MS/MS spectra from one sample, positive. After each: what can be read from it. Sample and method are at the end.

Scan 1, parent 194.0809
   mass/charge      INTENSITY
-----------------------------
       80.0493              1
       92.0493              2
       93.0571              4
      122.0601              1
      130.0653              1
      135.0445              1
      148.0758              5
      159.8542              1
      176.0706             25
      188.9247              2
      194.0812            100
Ion C10H12NO3+, likely [M+H]+ of C10H11NO3; structure open. tR 3.7 min.

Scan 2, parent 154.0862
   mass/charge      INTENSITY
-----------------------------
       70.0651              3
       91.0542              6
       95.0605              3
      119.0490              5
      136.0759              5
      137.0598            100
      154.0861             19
Ion formula C8H12NO2+; adduct and structure open. tR 2.9 min.

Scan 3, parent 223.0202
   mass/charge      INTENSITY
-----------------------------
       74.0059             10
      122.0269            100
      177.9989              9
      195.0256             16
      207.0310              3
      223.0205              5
Ion C6H11N2O3S2+, likely [M+H]+ of C6H10N2O3S2; structure open. tR 3.7 min.
Possible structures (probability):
- 3,8-diamino-1,5,6-oxadithionane-2,9-dione, NC1CSSCC(N)C(=O)OC1=O as [M+H]+ (0.19)
- 7-amino-6-oxo-1,2,5-dithiazocane-4-carboxylic acid, NC1CSSCC(C(=O)O)NC1=O as [M+H]+ (0.18)
- Cystine, NC(CSSCC(N)C(=O)O)C(=O)O as [M+H-H2O]+ (0.08)
- other (0.55)

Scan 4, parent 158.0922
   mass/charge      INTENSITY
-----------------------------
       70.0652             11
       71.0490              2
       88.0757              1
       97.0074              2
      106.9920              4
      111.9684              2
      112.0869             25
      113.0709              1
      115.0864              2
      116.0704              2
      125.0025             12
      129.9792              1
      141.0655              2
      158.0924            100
Ion C6H12N3O2+, likely [M+H]+ of C6H11N3O2; structure open. Class: Carboxylic acids and derivatives. tR 3.3 min.
Possible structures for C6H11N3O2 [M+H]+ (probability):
- NC1=NCCCC(C(=O)O)N1 (0.24)
- other (0.76)

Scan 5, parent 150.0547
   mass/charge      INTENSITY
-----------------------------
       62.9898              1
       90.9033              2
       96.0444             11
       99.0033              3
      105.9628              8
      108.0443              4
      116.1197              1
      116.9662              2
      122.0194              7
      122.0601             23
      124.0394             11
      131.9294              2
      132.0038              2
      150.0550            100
Ion formula C8H8NO2+; adduct and structure open. tR 3.4 min.

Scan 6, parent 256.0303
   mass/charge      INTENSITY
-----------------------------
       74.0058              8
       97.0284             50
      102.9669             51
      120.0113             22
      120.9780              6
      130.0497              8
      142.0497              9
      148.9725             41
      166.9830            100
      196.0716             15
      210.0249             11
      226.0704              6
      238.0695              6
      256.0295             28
Ion C7H14NO5S2+, likely [M+H]+ of C7H13NO5S2; structure open. tR 2.9 min.
Possible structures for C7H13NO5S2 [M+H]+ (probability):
- NC(CSCSCC(O)C(=O)O)C(=O)O (0.44)
- other (0.56)

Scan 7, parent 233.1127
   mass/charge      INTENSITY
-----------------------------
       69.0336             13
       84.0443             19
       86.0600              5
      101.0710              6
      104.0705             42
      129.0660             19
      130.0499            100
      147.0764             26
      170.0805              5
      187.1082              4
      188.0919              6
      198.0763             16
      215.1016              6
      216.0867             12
Ion C9H17N2O5+, likely [M+H]+ of C9H16N2O5; structure open. Class: Carboxylic acids and derivatives. tR 3.4 min.
Possible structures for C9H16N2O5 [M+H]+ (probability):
- 3-hydroxybutyroyl glutamine, CC(O)CC(=O)NC(CCC(N)=O)C(=O)O (in silico) (0.11)
- other (0.89)

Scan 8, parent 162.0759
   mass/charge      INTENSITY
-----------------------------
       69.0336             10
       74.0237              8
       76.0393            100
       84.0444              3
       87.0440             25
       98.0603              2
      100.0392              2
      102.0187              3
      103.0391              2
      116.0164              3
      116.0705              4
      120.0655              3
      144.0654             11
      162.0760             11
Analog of 3-hydroxybutyroyl alanine (CC(O)CC(=O)NC(C)C(=O)O); mass difference -14.0157, -CH2. Ion C6H12NO4+, neutral C6H11NO4. Probably one CH2 fewer (demethylated form or lower homolog); the site is not known. Treat the relationship as a lead only. tR 3.0 min.

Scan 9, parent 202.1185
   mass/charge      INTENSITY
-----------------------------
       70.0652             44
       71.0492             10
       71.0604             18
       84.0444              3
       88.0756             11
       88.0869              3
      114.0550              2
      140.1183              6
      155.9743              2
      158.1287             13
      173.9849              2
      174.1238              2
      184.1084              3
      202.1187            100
Tentative: 2-Oxo-5-(3,3-dimethylguanidine-1-yl)pentanoic acid (C8H15N3O3, [M+H]+), O=C(CCCNC(=N)N(C)C)C(=O)O, or a close isomer. tR 3.0 min.

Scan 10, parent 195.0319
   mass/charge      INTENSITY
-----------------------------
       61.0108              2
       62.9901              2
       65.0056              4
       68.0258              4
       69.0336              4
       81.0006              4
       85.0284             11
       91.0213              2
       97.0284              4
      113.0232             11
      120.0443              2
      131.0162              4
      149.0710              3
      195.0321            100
Best ion formula, uncertain: C6H11O5S+. tR 3.0 min.

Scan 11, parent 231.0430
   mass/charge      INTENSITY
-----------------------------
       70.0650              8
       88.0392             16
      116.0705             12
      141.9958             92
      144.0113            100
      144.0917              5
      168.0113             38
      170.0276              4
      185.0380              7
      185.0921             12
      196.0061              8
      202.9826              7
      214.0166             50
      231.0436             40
Ion C8H11N2O4S+, likely [M+H]+ of C8H10N2O4S; structure open. tR 3.0 min.

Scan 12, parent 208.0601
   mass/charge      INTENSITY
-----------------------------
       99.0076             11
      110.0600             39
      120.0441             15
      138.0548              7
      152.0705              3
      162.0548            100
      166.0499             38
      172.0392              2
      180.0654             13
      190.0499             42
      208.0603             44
Ion formula C10H10NO4+; adduct and structure open. tR 3.7 min.

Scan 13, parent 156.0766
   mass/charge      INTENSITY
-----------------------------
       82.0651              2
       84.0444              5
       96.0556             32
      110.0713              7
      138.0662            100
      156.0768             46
Ion C6H10N3O2+, likely [M+H]+ of C6H9N3O2; structure open. tR 3.1 min.
Possible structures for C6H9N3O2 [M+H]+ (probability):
- 3-(2-amino-1H-imidazol-5-yl)propanoic acid, Nc1ncc(CCC(=O)O)[nH]1 (0.23)
- other (0.77)

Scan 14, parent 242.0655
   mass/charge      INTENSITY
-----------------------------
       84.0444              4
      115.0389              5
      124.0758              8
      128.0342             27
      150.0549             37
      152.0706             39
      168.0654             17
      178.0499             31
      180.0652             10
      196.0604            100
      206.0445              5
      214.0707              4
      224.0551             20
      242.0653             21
Ion formula C10H12NO6+; adduct and structure open. Class: Carboxylic acids and derivatives. tR 3.6 min.

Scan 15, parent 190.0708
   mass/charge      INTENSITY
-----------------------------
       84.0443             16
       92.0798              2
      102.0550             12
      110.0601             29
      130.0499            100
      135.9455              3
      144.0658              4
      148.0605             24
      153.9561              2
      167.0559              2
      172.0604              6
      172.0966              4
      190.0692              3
[M+H]+, C7H11NO5, CC(O)=NC(CCC(=O)O)C(=O)O, N-acetyl-dl-glutamic acid [level 2]. Class: Organic acids and derivatives > Carboxylic acids and derivatives. tR 3.4 min.

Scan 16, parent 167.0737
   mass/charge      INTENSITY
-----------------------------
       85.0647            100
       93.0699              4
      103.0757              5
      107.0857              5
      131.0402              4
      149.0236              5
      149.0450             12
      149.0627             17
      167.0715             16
Ion C6H15O3S+, likely [M+H]+ of C6H14O3S; structure open. tR 3.7 min.
Possible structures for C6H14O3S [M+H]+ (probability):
- C[S+]([O-])CCC(O)CCO (in silico) (0.15)
- CC(O)C(O)CC[S+](C)[O-] (in silico) (0.06)
- other (0.79)

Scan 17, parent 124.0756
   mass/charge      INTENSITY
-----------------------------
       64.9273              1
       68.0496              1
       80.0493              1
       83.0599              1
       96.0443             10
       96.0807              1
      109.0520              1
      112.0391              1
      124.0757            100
Ion formula C7H10NO+; adduct and structure open. tR 3.1 min.

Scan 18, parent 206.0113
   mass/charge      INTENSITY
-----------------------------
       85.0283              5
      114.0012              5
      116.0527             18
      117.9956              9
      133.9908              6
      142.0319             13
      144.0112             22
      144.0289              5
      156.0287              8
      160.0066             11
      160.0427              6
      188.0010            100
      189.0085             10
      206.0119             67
Ion C6H8NO5S+, likely [M+H]+ of C6H7NO5S; structure open. Class: Carboxylic acids and derivatives. tR 3.5 min.
Possible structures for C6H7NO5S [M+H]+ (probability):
- O=C(O)C1=NC(C(=O)O)CS(=O)C1 (in silico) (0.20)
- other (0.80)

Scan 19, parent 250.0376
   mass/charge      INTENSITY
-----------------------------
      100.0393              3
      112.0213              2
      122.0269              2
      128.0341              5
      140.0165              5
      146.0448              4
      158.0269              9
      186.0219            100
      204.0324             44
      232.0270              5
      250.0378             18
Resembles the [M+H]+ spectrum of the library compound (O=C(O)CCC(NC(CS)C(=O)O)C(=O)O, m/z 252.0536); the precursor differs by -H2. Likely C8H11NO6S, observed as [M+H]+. Likely change: two fewer hydrogens (one more ring or double bond). Treat the relationship as a lead only. tR 3.0 min.

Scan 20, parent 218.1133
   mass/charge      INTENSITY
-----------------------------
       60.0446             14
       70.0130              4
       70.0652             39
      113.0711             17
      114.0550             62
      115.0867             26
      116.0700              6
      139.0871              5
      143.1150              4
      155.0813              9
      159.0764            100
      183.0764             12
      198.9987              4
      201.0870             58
Level 2: Acetylcitrulline | C8H15N3O4 | [M+H]+ | CC(=O)NC(CCCNC(N)=O)C(=O)O. tR 3.4 min.

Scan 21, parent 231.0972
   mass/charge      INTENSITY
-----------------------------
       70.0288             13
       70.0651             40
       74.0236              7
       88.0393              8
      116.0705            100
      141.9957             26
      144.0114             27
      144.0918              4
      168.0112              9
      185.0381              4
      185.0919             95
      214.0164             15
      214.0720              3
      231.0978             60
Ion C9H15N2O5+, likely [M+H]+ of C9H14N2O5; structure open. Class: Carboxylic acids and derivatives. tR 2.9 min.
Possible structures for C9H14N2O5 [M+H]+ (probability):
- Aspartyl-proline, NC(CC(=O)O)C(=O)N1CCCC1C(=O)O (0.10)
- NC(CC(=O)N1CCCC1C(=O)O)C(=O)O (in silico) (0.03)
- other (0.87)

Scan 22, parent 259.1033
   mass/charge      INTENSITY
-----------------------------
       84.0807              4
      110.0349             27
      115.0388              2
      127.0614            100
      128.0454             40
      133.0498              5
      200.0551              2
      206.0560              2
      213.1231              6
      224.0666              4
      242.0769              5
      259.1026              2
[M+H]+, C9H14N4O5, N=C(O)c1ncn(C2OC(CO)C(O)C2O)c1N, Acadesine [level 2]. tR 3.2 min.

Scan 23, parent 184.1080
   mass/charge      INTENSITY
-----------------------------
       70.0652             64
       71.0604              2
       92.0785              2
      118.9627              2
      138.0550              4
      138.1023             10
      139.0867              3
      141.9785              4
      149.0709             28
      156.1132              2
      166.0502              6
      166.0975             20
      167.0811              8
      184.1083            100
Ion formula C8H14N3O2+; adduct and structure open. tR 3.6 min.

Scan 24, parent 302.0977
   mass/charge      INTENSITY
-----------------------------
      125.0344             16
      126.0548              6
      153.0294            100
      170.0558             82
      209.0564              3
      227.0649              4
Ion C11H16N3O7+, likely [M+H]+ of C11H15N3O7; structure open. tR 2.9 min.
Possible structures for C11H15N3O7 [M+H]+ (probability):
- 5-Carbamoylmethyl uridine, NC(=O)Cc1cn(C2OC(CO)C(O)C2O)c(=O)[nH]c1=O (0.50)
- other (0.50)

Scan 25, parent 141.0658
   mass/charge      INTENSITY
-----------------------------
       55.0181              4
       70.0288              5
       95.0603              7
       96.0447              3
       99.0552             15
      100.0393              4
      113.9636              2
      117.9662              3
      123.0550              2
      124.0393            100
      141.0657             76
Ion formula C6H9N2O2+; adduct and structure open. tR 3.6 min.

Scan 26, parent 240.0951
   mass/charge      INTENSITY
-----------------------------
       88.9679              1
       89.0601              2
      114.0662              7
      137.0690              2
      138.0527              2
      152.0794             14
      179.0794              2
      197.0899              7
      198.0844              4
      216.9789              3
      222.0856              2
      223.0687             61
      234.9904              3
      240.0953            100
[M+Na]+ of C8H15N3O4: Acetylcitrulline, CC(=O)NC(CCCNC(N)=O)C(=O)O. Class: Carboxylic acids and derivatives. tR 3.4 min.
Possible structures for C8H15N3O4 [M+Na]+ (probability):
- Acetylcitrulline, CC(=O)NC(CCCNC(N)=O)C(=O)O (0.97)
- other (0.03)

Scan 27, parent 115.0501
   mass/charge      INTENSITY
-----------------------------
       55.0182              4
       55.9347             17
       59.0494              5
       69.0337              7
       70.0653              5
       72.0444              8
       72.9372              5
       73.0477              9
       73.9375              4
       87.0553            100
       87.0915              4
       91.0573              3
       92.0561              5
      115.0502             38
Ion C4H7N2O2+, likely [M+H]+ of C4H6N2O2; structure open. tR 3.2 min.
Possible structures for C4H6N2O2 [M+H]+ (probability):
- 2,5-Diketopiperazine, OC1=NCC(O)=NC1 (0.06)
- Dioxy-creatinine, CN1CC(O)=NC1=O (0.06)
- other (0.88)

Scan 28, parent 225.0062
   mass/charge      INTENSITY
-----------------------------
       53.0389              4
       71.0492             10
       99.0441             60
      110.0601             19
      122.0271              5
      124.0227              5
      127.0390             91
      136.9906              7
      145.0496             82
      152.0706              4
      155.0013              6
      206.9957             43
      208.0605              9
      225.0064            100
Best ion formula, uncertain: C6H9O7S+. tR 3.5 min.

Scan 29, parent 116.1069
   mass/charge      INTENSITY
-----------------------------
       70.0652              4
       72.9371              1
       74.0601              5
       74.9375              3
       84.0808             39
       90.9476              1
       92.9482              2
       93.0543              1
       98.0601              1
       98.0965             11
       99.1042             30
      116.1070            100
Ion formula C6H14NO+; adduct and structure open. tR 3.1 min.

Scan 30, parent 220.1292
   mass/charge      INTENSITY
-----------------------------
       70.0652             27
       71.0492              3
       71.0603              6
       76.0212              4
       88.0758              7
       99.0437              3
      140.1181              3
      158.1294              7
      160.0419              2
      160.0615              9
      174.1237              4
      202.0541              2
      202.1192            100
Ion C8H18N3O4+, likely [M+H]+ of C8H17N3O4; structure open. Class: Carboxylic acids and derivatives. tR 3.2 min.

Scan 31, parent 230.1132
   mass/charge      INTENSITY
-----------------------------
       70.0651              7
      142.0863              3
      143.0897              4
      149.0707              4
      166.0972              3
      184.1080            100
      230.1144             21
Ion C9H16N3O4+, likely [M+H]+ of C9H15N3O4; structure open. Class: Carboxylic acids and derivatives. tR 3.7 min.

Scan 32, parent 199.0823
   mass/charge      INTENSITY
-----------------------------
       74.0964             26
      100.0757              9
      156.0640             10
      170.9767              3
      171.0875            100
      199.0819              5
Ion C7H11N4O3+, likely [M+H]+ of C7H10N4O3; structure open. tR 3.8 min.
Possible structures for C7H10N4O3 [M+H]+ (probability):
- 6-Amino-5-(N-methylformylamino)-1-methyluracil, CN(C=O)c1c(N)n(C)c(=O)[nH]c1=O (0.23)
- other (0.77)

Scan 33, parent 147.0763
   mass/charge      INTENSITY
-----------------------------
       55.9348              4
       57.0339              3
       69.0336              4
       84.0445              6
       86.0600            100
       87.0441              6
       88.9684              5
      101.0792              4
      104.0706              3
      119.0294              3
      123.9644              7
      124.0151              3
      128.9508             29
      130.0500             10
Ion C5H11N2O3+, likely [M+H]+ of C5H10N2O3; structure open. Class: Carboxylic acids and derivatives. tR 3.0 min.

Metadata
Organism: Homo sapiens
Sample metadata: method: LC-MS/MS positive, data-dependent MS2 setting IE0; material: urine; treatment: smokers
Title: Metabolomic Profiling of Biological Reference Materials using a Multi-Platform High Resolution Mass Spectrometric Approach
Keywords: Metabolomics, Biofluid
